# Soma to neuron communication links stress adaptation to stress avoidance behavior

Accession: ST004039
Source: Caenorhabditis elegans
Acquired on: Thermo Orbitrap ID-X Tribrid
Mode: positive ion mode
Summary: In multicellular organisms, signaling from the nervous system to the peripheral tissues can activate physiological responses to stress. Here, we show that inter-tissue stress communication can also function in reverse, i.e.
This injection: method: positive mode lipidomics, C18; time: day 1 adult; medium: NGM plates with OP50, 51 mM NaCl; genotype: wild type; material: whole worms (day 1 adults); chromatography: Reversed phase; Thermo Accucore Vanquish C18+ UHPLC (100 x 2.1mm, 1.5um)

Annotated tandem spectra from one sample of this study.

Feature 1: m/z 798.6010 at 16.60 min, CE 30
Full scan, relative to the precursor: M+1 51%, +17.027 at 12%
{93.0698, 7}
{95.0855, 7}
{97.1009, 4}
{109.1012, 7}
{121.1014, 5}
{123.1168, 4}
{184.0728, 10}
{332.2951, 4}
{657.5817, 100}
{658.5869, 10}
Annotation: Composition C45H85NO8P+; not identified further. Likely class: Glycerophospholipids.
Peaks: m/z 93.0698 C7H9+; m/z 95.0855 C7H11+; m/z 97.1009 C7H13+; m/z 109.1012 C8H13+; m/z 121.1014 C9H13+; m/z 123.1168 C9H15+; m/z 184.0728 C5H15NO4P+; m/z 332.2951 C22H38NO+; m/z 657.5817 C43H77O4+

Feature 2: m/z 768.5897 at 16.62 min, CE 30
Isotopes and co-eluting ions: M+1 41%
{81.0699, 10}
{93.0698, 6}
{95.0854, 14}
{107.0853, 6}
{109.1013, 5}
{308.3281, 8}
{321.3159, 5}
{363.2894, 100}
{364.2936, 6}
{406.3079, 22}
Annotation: C44H83NO7P+; most likely C44H82NO7P as [M+H]+. No structure assigned.
Peaks: m/z 81.0699 C6H9+; m/z 93.0698 C7H9+; m/z 95.0854 C7H11+; m/z 107.0853 C8H11+; m/z 109.1013 C8H13+; m/z 363.2894 C23H39O3+; m/z 406.3079 C21H45NO4P+

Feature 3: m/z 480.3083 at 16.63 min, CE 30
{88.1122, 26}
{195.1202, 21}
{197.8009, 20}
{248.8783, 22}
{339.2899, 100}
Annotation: Fragments are those of a lysophosphatidylethanolamine. Mass fits LPE 18:1, C23H46NO7P, as [M+H]+.
Peaks: m/z 88.1122 C5H14N+
